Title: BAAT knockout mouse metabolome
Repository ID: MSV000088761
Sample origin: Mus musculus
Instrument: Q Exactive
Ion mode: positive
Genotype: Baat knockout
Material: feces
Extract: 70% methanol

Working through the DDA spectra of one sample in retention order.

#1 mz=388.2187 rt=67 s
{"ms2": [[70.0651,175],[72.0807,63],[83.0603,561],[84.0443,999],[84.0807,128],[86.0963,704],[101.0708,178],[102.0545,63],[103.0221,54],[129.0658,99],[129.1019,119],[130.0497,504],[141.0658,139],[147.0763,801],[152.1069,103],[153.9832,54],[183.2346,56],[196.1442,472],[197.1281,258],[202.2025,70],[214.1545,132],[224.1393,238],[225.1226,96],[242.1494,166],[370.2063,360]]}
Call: Likely formula C16H29N5O6 ([M+H]+, ion C16H30N5O6+). Likely class: Polypeptides.
Fragment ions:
- 70.0651 C4H8N+
- 72.0807 C4H10N+
- 83.0603 C4H7N2+
- 84.0443 C4H6NO+
- 84.0807 C5H10N+
- 86.0963 C5H12N+
- 101.0708 C4H9N2O+
- 102.0545 C4H8NO2+
- 129.0658 C5H9N2O2+
- 129.1019 C6H13N2O+
- 130.0497 C5H8NO3+
- 141.0658 C6H9N2O2+
- 147.0763 C5H11N2O3+
- 152.1069 C9H14NO+
- 196.1442 C10H18N3O+ loss of C6H12N2O5
- 197.1281 C10H17N2O2+ loss of C6H13N3O4
- 202.2025 C9H24N5+ loss of C7H6O6
- 214.1545 C10H20N3O2+ loss of C6H10N2O4
- 224.1393 C11H18N3O2+ loss of C5H12N2O4
- 225.1226 C11H17N2O3+ loss of C5H13N3O3
- 242.1494 C11H20N3O3+ loss of C5H10N2O3
Possible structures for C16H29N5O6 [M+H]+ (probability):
- 0.43 Gln-Leu-Gln, CC(C)CC(NC(=O)C(N)CCC(N)=O)C(=O)NC(CCC(N)=O)C(=O)O
- 0.06 Gln-Ile-Gln, CCC(C)C(NC(=O)C(N)CCC(N)=O)C(=O)NC(CCC(N)=O)C(=O)O
- 0.51 none of these

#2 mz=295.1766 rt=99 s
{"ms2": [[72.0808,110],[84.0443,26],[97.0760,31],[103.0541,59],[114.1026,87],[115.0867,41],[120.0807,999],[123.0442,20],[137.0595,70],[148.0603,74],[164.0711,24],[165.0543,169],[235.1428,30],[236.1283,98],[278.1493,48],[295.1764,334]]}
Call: Ion formula probably C14H23N4O3+.
Fragment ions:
- 72.0808 C4H10N+
- 103.0541 C8H7+ loss of C6H16N4O3
- 114.1026 C5H12N3+ loss of C9H11NO3
- 115.0867 C5H11N2O+ loss of C9H12N2O2
- 120.0807 C8H10N+ loss of C6H13N3O3
- 137.0595 C8H9O2+ loss of C6H14N4O
- 165.0543 C9H9O3+ loss of C5H14N4
- 236.1283 C13H18NO3+ loss of CH5N3
- 278.1493 C14H20N3O3+ loss of NH3
- 295.1764 C14H23N4O3+ precursor

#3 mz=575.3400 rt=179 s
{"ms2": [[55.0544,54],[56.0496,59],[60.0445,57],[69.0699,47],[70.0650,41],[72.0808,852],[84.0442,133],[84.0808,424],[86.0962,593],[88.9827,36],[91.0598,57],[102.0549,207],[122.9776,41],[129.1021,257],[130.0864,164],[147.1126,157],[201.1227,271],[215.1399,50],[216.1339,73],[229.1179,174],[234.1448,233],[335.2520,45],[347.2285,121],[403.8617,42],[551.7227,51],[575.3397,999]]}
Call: Likely formula C25H46N6O9 ([M+H]+, ion C25H47N6O9+). Likely class: Carboxylic acids and derivatives.
Fragment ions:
- 55.0544 C4H7+
- 56.0496 C3H6N+
- 60.0445 C2H6NO+
- 69.0699 C5H9+
- 70.0650 C4H8N+
- 72.0808 C4H10N+
- 84.0442 C4H6NO+
- 84.0808 C5H10N+
- 86.0962 C5H12N+
- 102.0549 C4H8NO2+
- 129.1021 C6H13N2O+
- 130.0864 C6H12NO2+
- 147.1126 C6H15N2O2+
- 201.1227 C9H17N2O3+
- 216.1339 C9H18N3O3+
- 229.1179 C10H17N2O4+
- 234.1448 C9H20N3O4+
- 347.2285 C15H31N4O5+
- 575.3397 C25H47N6O9+ precursor
Possible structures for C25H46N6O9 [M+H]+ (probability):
- 0.13 CCC(C)C(NC(=O)C(CCC(=O)O)NC(=O)C(N)C(C)C)C(=O)NC(CO)C(=O)NC(CCCCN)C(=O)O (in silico)
- 0.87 none of these

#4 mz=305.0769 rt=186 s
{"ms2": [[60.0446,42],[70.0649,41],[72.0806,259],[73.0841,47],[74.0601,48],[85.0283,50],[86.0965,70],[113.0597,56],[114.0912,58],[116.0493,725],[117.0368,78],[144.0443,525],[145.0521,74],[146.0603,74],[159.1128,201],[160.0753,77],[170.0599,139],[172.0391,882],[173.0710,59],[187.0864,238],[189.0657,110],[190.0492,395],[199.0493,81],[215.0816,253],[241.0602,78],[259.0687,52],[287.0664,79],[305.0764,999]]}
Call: Likely formula C14H12N2O6 ([M+H]+, ion C14H13N2O6+). Likely class: Carboxylic acids and derivatives.
Fragment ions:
- 60.0446 C2H6NO+
- 70.0649 C4H8N+
- 85.0283 C4H5O2+
- 113.0597 C6H9O2+ loss of C8H4N2O4
- 116.0493 C8H6N+ loss of C6H7NO6
- 144.0443 C9H6NO+ loss of C5H7NO5
- 146.0603 C9H8NO+ loss of C5H5NO5
- 160.0753 C10H10NO+ loss of C4H3NO5
- 170.0599 C11H8NO+ loss of C3H5NO5
- 172.0391 C10H6NO2+ loss of C4H7NO4
- 173.0710 C10H9N2O+ loss of C4H4O5
- 187.0864 C11H11N2O+ loss of C3H2O5
- 189.0657 C10H9N2O2+ loss of C4H4O4
- 190.0492 C10H8NO3+ loss of C4H5NO3
- 199.0493 C11H7N2O2+ loss of C3H6O4
- 215.0816 C12H11N2O2+ loss of C2H2O4
- 241.0602 C13H9N2O3+ loss of CH2O2 + H2O
- 287.0664 C14H11N2O5+ loss of H2O
- 305.0764 C14H13N2O6+ precursor
Possible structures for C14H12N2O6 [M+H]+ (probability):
- 0.15 2-(2-oxo-1,2-dihydroquinoline-4-carboxamido)succinic acid, O=C(O)CC(NC(=O)c1cc(O)nc2ccccc12)C(=O)O
- 0.85 none of these

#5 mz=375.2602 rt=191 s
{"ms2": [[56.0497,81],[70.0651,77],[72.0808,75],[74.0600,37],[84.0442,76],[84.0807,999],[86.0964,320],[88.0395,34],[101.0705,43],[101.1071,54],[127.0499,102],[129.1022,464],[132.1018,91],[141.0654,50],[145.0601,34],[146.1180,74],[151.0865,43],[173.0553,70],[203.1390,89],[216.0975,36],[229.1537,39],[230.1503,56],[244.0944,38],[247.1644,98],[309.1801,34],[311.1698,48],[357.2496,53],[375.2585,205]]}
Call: Likely formula C17H34N4O5 ([M+H]+, ion C17H35N4O5+). Likely class: Polypeptides.
Fragment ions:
- 56.0497 C3H6N+
- 70.0651 C4H8N+
- 72.0808 C4H10N+
- 84.0442 C4H6NO+
- 84.0807 C5H10N+
- 86.0964 C5H12N+
- 101.0705 C4H9N2O+
- 101.1071 C5H13N2+
- 127.0499 C5H7N2O2+
- 129.1022 C6H13N2O+
- 132.1018 C6H14NO2+
- 141.0654 C6H9N2O2+
- 146.1180 C7H16NO2+
- 151.0865 C8H11N2O+
- 173.0553 C6H9N2O4+
- 203.1390 C9H19N2O3+ loss of C8H16N2O2
- 230.1503 C10H20N3O3+ loss of C7H15NO2
- 247.1644 C11H23N2O4+ loss of C6H12N2O
- 357.2496 C17H33N4O4+ loss of H2O
- 375.2585 C17H35N4O5+ precursor

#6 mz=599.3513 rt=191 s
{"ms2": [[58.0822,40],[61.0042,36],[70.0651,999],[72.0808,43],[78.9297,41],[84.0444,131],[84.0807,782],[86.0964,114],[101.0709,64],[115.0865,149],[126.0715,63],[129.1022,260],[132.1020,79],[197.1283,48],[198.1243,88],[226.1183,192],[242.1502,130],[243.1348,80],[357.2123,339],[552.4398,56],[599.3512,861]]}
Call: Likely formula C26H46N8O8 ([M+H]+, ion C26H47N8O8+). Likely class: Polypeptides.
Fragment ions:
- 70.0651 C4H8N+
- 72.0808 C4H10N+
- 84.0444 C4H6NO+
- 84.0807 C5H10N+
- 86.0964 C5H12N+
- 101.0709 C4H9N2O+
- 115.0865 C5H11N2O+
- 129.1022 C6H13N2O+
- 132.1020 C6H14NO2+
- 197.1283 C10H17N2O2+
- 198.1243 C9H16N3O2+
- 226.1183 C10H16N3O3+
- 242.1502 C11H20N3O3+
- 243.1348 C12H15N6+
- 357.2123 C16H29N4O5+
- 599.3512 C26H47N8O8+ precursor
Possible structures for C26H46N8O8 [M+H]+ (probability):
- 0.07 CC(C)CC(NC(=O)C(CCC(N)=O)NC(=O)C1CCCN1C(=O)C(CC(N)=O)NC(=O)C(N)CCCCN)C(=O)O (in silico)
- 0.03 CCC(C)C(NC(=O)C(CCC(N)=O)NC(=O)C1CCCN1C(=O)C(CC(N)=O)NC(=O)C(N)CCCCN)C(=O)O (in silico)
- 0.90 none of these

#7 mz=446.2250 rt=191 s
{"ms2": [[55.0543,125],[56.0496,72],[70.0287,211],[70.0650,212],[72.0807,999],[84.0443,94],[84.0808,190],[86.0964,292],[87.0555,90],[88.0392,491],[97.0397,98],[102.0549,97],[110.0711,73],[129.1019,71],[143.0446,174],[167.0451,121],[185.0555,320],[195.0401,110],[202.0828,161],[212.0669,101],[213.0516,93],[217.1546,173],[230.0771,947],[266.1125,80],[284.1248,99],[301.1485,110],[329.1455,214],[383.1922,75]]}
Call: Likely formula C18H31N5O8 ([M+H]+, ion C18H32N5O8+). Likely class: Polypeptides.
Fragment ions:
- 55.0543 C4H7+
- 56.0496 C3H6N+
- 70.0287 C3H4NO+
- 70.0650 C4H8N+
- 72.0807 C4H10N+
- 84.0443 C4H6NO+
- 84.0808 C5H10N+
- 86.0964 C5H12N+
- 87.0555 C3H7N2O+
- 88.0392 C3H6NO2+
- 97.0397 C4H5N2O+
- 102.0549 C4H8NO2+
- 110.0711 C5H8N3+
- 129.1019 C6H13N2O+
- 143.0446 C5H7N2O3+
- 167.0451 C7H7N2O3+
- 185.0555 C7H9N2O4+
- 195.0401 C8H7N2O4+
- 202.0828 C7H12N3O4+
- 212.0669 C8H10N3O4+
- 217.1546 C10H21N2O3+
- 230.0771 C8H12N3O5+
- 266.1125 C12H16N3O4+ loss of C6H16N2O4
- 284.1248 C12H18N3O5+ loss of C6H14N2O3
- 329.1455 C13H21N4O6+ loss of C5H11NO2
- 383.1922 C17H27N4O6+ loss of CH5NO2
Possible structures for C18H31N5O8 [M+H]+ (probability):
- 0.18 CC(C)C(NC(=O)C(NC(=O)C(CC(N)=O)NC(=O)C(N)CC(=O)O)C(C)C)C(=O)O (in silico)
- 0.82 none of these

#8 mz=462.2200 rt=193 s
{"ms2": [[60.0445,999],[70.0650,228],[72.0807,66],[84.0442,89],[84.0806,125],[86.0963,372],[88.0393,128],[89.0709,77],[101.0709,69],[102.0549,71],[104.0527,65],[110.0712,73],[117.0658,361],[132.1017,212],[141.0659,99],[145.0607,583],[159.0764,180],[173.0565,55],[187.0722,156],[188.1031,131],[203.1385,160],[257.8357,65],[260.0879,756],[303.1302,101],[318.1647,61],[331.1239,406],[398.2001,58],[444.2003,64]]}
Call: Likely formula C18H31N5O9 ([M+H]+, ion C18H32N5O9+). Likely class: Carboxylic acids and derivatives.
Fragment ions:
- 60.0445 C2H6NO+
- 70.0650 C4H8N+
- 72.0807 C4H10N+
- 84.0442 C4H6NO+
- 84.0806 C5H10N+
- 86.0963 C5H12N+
- 88.0393 C3H6NO2+
- 89.0709 C3H9N2O+
- 101.0709 C4H9N2O+
- 102.0549 C4H8NO2+
- 110.0712 C5H8N3+
- 117.0658 C4H9N2O2+
- 132.1017 C6H14NO2+
- 141.0659 C6H9N2O2+
- 145.0607 C5H9N2O3+
- 159.0764 C6H11N2O3+
- 173.0565 C6H9N2O4+
- 187.0722 C7H11N2O4+
- 188.1031 C7H14N3O3+
- 203.1385 C9H19N2O3+
- 260.0879 C9H14N3O6+
- 303.1302 C11H19N4O6+ loss of C7H13NO3
- 318.1647 C13H24N3O6+ loss of C5H8N2O3
- 331.1239 C12H19N4O7+ loss of C6H13NO2

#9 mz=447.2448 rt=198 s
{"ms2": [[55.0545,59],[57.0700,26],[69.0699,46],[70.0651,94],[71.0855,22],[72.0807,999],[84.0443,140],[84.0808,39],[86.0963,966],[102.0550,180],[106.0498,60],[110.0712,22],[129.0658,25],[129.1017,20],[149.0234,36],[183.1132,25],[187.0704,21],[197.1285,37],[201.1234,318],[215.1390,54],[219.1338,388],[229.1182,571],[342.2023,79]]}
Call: Likely formula C19H34N4O8 ([M+H]+, ion C19H35N4O8+). Likely class: Polypeptides.
Fragment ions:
- 55.0545 C4H7+
- 69.0699 C5H9+
- 70.0651 C4H8N+
- 72.0807 C4H10N+
- 84.0443 C4H6NO+
- 86.0963 C5H12N+
- 102.0550 C4H8NO2+
- 106.0498 C3H8NO3+
- 201.1234 C9H17N2O3+
- 215.1390 C10H19N2O3+
- 219.1338 C9H19N2O4+
- 229.1182 C10H17N2O4+
- 342.2023 C16H28N3O5+ loss of C3H7NO3
Possible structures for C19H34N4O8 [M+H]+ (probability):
- 0.16 CCC(C)C(NC(=O)C(CCC(=O)O)NC(=O)C(N)C(C)C)C(=O)NC(CO)C(=O)O (in silico)
- 0.84 none of these

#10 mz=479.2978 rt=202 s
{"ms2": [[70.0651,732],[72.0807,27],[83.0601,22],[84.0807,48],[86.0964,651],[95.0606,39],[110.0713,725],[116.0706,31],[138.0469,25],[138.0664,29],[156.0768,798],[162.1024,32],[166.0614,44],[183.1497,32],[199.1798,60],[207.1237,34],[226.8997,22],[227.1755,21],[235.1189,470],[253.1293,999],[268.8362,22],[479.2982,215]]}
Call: Composition C23H39N6O5+; not identified further. Likely class: Polypeptides.
Fragment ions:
- 70.0651 C4H8N+
- 84.0807 C5H10N+
- 86.0964 C5H12N+
- 110.0713 C5H8N3+
- 156.0768 C6H10N3O2+
- 166.0614 C7H8N3O2+
- 199.1798 C11H23N2O+
- 235.1189 C11H15N4O2+
- 253.1293 C11H17N4O3+
- 479.2982 C23H39N6O5+ precursor

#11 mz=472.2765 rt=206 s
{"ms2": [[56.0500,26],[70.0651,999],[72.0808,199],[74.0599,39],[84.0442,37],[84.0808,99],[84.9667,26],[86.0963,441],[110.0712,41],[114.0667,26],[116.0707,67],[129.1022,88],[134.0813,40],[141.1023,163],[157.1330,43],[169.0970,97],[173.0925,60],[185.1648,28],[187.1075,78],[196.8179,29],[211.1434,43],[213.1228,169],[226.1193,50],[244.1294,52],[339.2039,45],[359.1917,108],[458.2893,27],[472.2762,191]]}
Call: Likely formula C21H37N5O7 ([M+H]+, ion C21H38N5O7+). Likely class: Polypeptides.
Fragment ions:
- 70.0651 C4H8N+
- 72.0808 C4H10N+
- 84.0808 C5H10N+
- 86.0963 C5H12N+
- 110.0712 C5H8N3+
- 116.0707 C5H10NO2+
- 129.1022 C6H13N2O+
- 134.0813 C5H12NO3+
- 141.1023 C7H13N2O+
- 157.1330 C8H17N2O+
- 169.0970 C8H13N2O2+
- 173.0925 C7H13N2O3+
- 187.1075 C8H15N2O3+
- 211.1434 C11H19N2O2+
- 213.1228 C10H17N2O3+
- 226.1193 C10H16N3O3+
- 244.1294 C10H18N3O4+
- 359.1917 C15H27N4O6+ loss of C6H11NO
- 472.2762 C21H38N5O7+ precursor

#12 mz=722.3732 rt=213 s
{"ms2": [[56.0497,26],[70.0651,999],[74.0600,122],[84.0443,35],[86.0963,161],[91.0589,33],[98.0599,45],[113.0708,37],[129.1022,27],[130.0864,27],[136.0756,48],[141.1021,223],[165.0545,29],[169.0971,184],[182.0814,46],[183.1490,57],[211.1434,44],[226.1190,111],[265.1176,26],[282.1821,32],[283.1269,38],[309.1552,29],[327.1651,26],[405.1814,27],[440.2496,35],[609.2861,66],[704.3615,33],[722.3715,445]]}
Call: Likely formula C33H51N7O11 ([M+H]+, ion C33H52N7O11+). Likely class: Polypeptides.
Fragment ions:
- 70.0651 C4H8N+
- 74.0600 C3H8NO+
- 86.0963 C5H12N+
- 98.0599 C5H8NO+
- 136.0756 C8H10NO+
- 141.1021 C7H13N2O+
- 169.0971 C8H13N2O2+
- 182.0814 C9H12NO3+
- 183.1490 C10H19N2O+
- 211.1434 C11H19N2O2+
- 226.1190 C10H16N3O3+
- 609.2861 C27H41N6O10+ loss of C6H11NO
- 722.3715 C33H52N7O11+ precursor
Possible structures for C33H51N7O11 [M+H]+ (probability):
- 0.16 CC(C)CC(N)C(=O)N1CCCC1C(=O)NC(C)C(=O)NCC(=O)NC(C(=O)NC(C(=O)NC(Cc1ccc(O)cc1)C(=O)O)C(C)O)C(C)O (in silico)
- 0.84 none of these

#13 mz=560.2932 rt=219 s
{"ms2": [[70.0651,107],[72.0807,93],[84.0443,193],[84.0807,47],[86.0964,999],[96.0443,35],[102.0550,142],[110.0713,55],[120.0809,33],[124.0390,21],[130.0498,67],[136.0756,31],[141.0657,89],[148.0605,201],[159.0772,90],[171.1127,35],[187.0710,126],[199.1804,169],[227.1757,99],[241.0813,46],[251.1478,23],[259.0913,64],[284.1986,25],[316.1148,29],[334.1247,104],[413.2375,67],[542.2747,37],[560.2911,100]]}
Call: Likely formula C24H41N5O10 ([M+H]+, ion C24H42N5O10+). Likely class: Polypeptides.
Fragment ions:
- 70.0651 C4H8N+
- 72.0807 C4H10N+
- 84.0443 C4H6NO+
- 84.0807 C5H10N+
- 86.0964 C5H12N+
- 102.0550 C4H8NO2+
- 110.0713 C5H8N3+
- 130.0498 C5H8NO3+
- 141.0657 C6H9N2O2+
- 148.0605 C5H10NO4+
- 159.0772 C6H11N2O3+
- 187.0710 C7H11N2O4+
- 199.1804 C11H23N2O+
- 227.1757 C12H23N2O2+
- 241.0813 C10H13N2O5+
- 334.1247 C12H20N3O8+
- 560.2911 C24H42N5O10+ precursor

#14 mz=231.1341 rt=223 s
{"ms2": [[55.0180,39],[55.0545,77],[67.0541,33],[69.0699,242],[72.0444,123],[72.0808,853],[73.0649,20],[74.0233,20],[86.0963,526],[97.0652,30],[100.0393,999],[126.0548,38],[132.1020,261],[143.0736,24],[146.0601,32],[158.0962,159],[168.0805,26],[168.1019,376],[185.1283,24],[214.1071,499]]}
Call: Composition C10H19N2O4+; not identified further. Likely class: Carboxylic acids and derivatives.
Fragment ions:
- 55.0545 C4H7+ loss of C6H12N2O4
- 69.0699 C5H9+ loss of C5H10N2O4
- 72.0444 C3H6NO+ loss of C7H13NO3
- 72.0808 C4H10N+ loss of C6H9NO4
- 86.0963 C5H12N+ loss of C5H7NO4
- 100.0393 C4H6NO2+ loss of C6H13NO2
- 132.1020 C6H14NO2+ loss of C4H5NO2
- 168.1019 C9H14NO2+ loss of CH5NO2
- 214.1071 C10H16NO4+ loss of NH3

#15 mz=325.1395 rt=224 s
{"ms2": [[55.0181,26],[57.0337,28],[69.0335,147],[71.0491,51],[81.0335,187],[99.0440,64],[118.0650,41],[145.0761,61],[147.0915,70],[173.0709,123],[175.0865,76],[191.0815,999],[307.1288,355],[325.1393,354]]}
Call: Composition C15H21N2O6+; not identified further. Likely class: Diazanaphthalenes.
Fragment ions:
- 69.0335 C4H5O+
- 71.0491 C4H7O+
- 81.0335 C5H5O+
- 99.0440 C5H7O2+
- 118.0650 C8H8N+
- 145.0761 C9H9N2+ loss of C6H12O6
- 147.0915 C9H11N2+ loss of C6H10O6
- 173.0709 C10H9N2O+ loss of C5H12O5
- 175.0865 C10H11N2O+ loss of C5H10O5
- 191.0815 C10H11N2O2+ loss of C5H10O4
- 307.1288 C15H19N2O5+ loss of H2O
- 325.1393 C15H21N2O6+ precursor

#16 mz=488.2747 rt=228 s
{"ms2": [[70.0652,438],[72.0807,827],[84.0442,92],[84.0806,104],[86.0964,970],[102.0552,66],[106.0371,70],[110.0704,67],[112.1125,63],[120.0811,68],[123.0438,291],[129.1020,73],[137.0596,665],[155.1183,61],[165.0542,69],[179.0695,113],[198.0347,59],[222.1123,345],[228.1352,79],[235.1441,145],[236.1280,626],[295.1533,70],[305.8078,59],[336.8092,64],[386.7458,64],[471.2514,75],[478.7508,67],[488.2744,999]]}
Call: Composition C26H38N3O6+; not identified further. Likely class: Phenols.
Fragment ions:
- 70.0652 C4H8N+
- 72.0807 C4H10N+
- 84.0442 C4H6NO+
- 84.0806 C5H10N+
- 86.0964 C5H12N+
- 102.0552 C4H8NO2+
- 110.0704 C5H8N3+
- 112.1125 C7H14N+
- 120.0811 C8H10N+
- 123.0438 C7H7O2+
- 129.1020 C6H13N2O+
- 137.0596 C8H9O2+
- 155.1183 C8H15N2O+
- 165.0542 C9H9O3+
- 179.0695 C10H11O3+
- 222.1123 C12H16NO3+
- 235.1441 C13H19N2O2+
- 236.1280 C13H18NO3+
- 295.1533 C16H23O5+ loss of C10H15N3O
- 488.2744 C26H38N3O6+ precursor

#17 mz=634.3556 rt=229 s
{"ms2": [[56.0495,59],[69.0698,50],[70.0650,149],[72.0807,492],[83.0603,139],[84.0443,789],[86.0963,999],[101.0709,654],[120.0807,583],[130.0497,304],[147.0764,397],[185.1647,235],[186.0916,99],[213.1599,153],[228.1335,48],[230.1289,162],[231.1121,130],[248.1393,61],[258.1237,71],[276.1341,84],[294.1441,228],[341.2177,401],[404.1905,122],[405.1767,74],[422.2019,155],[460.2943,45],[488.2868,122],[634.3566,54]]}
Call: Likely formula C30H47N7O8 ([M+H]+, ion C30H48N7O8+). Likely class: Polypeptides.
Fragment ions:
- 56.0495 C3H6N+
- 69.0698 C5H9+
- 70.0650 C4H8N+
- 72.0807 C4H10N+
- 83.0603 C4H7N2+
- 84.0443 C4H6NO+
- 86.0963 C5H12N+
- 101.0709 C4H9N2O+
- 120.0807 C8H10N+
- 130.0497 C5H8NO3+
- 147.0764 C5H11N2O3+
- 185.1647 C10H21N2O+
- 186.0916 C12H12NO+
- 213.1599 C11H21N2O2+
- 228.1335 C10H18N3O3+
- 230.1289 C13H16N3O+
- 231.1121 C13H15N2O2+
- 248.1393 C13H18N3O2+
- 258.1237 C14H16N3O2+
- 276.1341 C14H18N3O3+
- 294.1441 C14H20N3O4+
- 404.1905 C16H28N4O8+•
- 405.1767 C19H25N4O6+
- 422.2019 C19H28N5O6+
- 488.2868 C25H38N5O5+ loss of C5H10N2O3
- 634.3566 C30H48N7O8+ precursor
Possible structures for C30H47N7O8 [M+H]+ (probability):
- 0.21 CCC(C)C(N)C(=O)NC(C(=O)NC(CCC(N)=O)C(=O)NC(Cc1ccccc1)C(=O)NC(CCC(N)=O)C(=O)O)C(C)C (in silico)
- 0.79 none of these

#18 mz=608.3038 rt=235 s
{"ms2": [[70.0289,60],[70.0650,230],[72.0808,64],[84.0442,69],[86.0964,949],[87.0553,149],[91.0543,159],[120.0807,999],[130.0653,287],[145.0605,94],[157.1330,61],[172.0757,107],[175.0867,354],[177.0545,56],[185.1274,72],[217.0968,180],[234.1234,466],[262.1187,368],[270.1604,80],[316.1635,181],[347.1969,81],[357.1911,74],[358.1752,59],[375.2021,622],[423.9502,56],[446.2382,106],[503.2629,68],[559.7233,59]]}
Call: Likely formula C27H41N7O9 ([M+H]+, ion C27H42N7O9+). Likely class: Polypeptides.
Fragment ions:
- 70.0289 C3H4NO+
- 70.0650 C4H8N+
- 72.0808 C4H10N+
- 84.0442 C4H6NO+
- 86.0964 C5H12N+
- 87.0553 C3H7N2O+
- 91.0543 C7H7+
- 120.0807 C8H10N+
- 130.0653 C9H8N+
- 145.0605 C5H9N2O3+
- 157.1330 C8H17N2O+
- 172.0757 C11H10NO+
- 175.0867 C10H11N2O+
- 177.0545 C10H9O3+
- 217.0968 C12H13N2O2+
- 234.1234 C12H16N3O2+
- 262.1187 C13H16N3O3+
- 270.1604 C16H20N3O+
- 347.1969 C19H27N2O4+
- 358.1752 C19H24N3O4+

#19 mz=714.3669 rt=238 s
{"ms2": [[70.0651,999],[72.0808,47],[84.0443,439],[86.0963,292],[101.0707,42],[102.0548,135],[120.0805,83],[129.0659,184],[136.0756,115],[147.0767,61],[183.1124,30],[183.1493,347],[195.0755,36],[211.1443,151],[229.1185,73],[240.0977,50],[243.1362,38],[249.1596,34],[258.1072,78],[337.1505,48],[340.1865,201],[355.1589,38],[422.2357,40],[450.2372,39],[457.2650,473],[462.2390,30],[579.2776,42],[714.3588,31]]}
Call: Likely formula C31H51N7O12 ([M+H]+, ion C31H52N7O12+). Likely class: Carboxylic acids and derivatives.
Fragment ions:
- 70.0651 C4H8N+
- 72.0808 C4H10N+
- 84.0443 C4H6NO+
- 86.0963 C5H12N+
- 101.0707 C4H9N2O+
- 102.0548 C4H8NO2+
- 120.0805 C8H10N+
- 129.0659 C5H9N2O2+
- 136.0756 C8H10NO+
- 147.0767 C5H11N2O3+
- 183.1493 C10H19N2O+
- 211.1443 C11H19N2O2+
- 240.0977 C10H14N3O4+
- 422.2357 C15H32N7O7+
- 714.3588 C31H52N7O12+ precursor

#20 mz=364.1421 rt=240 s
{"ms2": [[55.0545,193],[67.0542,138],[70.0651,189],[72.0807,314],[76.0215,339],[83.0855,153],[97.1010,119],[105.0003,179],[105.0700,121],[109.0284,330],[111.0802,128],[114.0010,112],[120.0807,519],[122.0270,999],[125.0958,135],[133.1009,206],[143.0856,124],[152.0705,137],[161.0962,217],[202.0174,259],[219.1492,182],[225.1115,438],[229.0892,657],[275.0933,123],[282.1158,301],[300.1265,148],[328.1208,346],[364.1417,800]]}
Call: Likely formula C15H25NO7S ([M+H]+, ion C15H26NO7S+). Likely class: Carboxylic acids and derivatives.
Fragment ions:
- 55.0545 C4H7+
- 67.0542 C5H7+
- 70.0651 C4H8N+
- 72.0807 C4H10N+
- 76.0215 C2H6NS+
- 83.0855 C6H11+
- 97.1010 C7H13+
- 105.0003 C3H5O2S+
- 105.0700 C8H9+
- 109.0284 C6H5O2+
- 111.0802 C7H11O+
- 114.0010 C4H4NOS+
- 120.0807 C8H10N+
- 122.0270 C3H8NO2S+
- 125.0958 C8H13O+
- 133.1009 C10H13+
- 143.0856 C11H11+
- 152.0705 C8H10NO2+
- 161.0962 C11H13O+
- 202.0174 C7H8NO4S+ loss of C8H18O3
- 225.1115 C12H17O4+ loss of C3H9NO3S
- 229.0892 C11H17O3S+ loss of C4H9NO4
- 282.1158 C14H20NO3S+ loss of CH6O4
- 300.1265 C14H22NO4S+ loss of CH2O2 + H2O
- 328.1208 C15H22NO5S+ loss of 2 H2O
- 364.1417 C15H26NO7S+ precursor
Possible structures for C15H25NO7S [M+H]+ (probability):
- 0.17 NC(CSC(CC(=O)CCCCCCCC(=O)O)C(=O)O)C(=O)O (in silico)
- 0.83 none of these

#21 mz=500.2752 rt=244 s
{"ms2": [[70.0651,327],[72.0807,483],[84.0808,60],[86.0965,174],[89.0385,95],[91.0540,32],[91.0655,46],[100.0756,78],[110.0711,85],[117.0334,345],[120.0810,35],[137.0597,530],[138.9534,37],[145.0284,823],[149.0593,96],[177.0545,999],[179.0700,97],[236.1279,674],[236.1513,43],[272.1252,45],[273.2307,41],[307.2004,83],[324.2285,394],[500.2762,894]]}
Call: Likely formula C27H37N3O6 ([M+H]+, ion C27H38N3O6+).
Fragment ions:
- 70.0651 C4H8N+
- 72.0807 C4H10N+
- 84.0808 C5H10N+
- 86.0965 C5H12N+
- 89.0385 C7H5+
- 100.0756 C5H10NO+
- 110.0711 C5H8N3+
- 117.0334 C8H5O+
- 137.0597 C8H9O2+
- 145.0284 C9H5O2+
- 149.0593 C9H9O2+
- 177.0545 C10H9O3+
- 179.0700 C10H11O3+
- 236.1279 C13H18NO3+
- 307.2004 C17H27N2O3+ loss of C10H11NO3
- 324.2285 C17H30N3O3+ loss of C10H8O3
- 500.2762 C27H38N3O6+ precursor
Possible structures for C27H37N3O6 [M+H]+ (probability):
- 0.07 COc1cc(C=CC(=O)NCCCCNCCCNC(=O)CCc2ccc(O)c(OC)c2)ccc1O (in silico)
- 0.04 COc1cc(C=CC(=O)N(CCCCN)CCCNC(=O)CCc2ccc(O)c(OC)c2)ccc1O (in silico)
- 0.89 none of these

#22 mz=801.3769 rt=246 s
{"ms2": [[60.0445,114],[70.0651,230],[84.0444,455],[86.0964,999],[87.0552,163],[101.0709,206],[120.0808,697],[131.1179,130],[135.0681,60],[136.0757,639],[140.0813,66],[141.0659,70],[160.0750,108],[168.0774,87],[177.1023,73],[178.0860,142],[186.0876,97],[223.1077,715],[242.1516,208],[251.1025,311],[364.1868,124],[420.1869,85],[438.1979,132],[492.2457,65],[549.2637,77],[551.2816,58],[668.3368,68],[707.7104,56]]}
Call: Likely formula C37H52N8O12 ([M+H]+, ion C37H53N8O12+). Likely class: Polypeptides.
Fragment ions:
- 60.0445 C2H6NO+
- 70.0651 C4H8N+
- 84.0444 C4H6NO+
- 86.0964 C5H12N+
- 87.0552 C3H7N2O+
- 101.0709 C4H9N2O+
- 120.0808 C8H10N+
- 131.1179 C6H15N2O+
- 136.0757 C8H10NO+
- 140.0813 C6H10N3O+
- 141.0659 C6H9N2O2+
- 160.0750 C10H10NO+
- 168.0774 C7H10N3O2+
- 177.1023 C10H13N2O+
- 178.0860 C10H12NO2+
- 186.0876 C7H12N3O3+
- 223.1077 C11H15N2O3+
- 251.1025 C12H15N2O4+
- 668.3368 C32H50N3O12+ loss of C5H3N5
Possible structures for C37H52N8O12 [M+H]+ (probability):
- 0.22 CC(C)CC(NC(=O)C(Cc1ccc(O)cc1)NC(=O)C(N)CO)C(=O)NC(CCC(N)=O)C(=O)NCC(=O)NC(Cc1ccccc1)C(=O)NC(CO)C(=O)O (in silico)
- 0.78 none of these
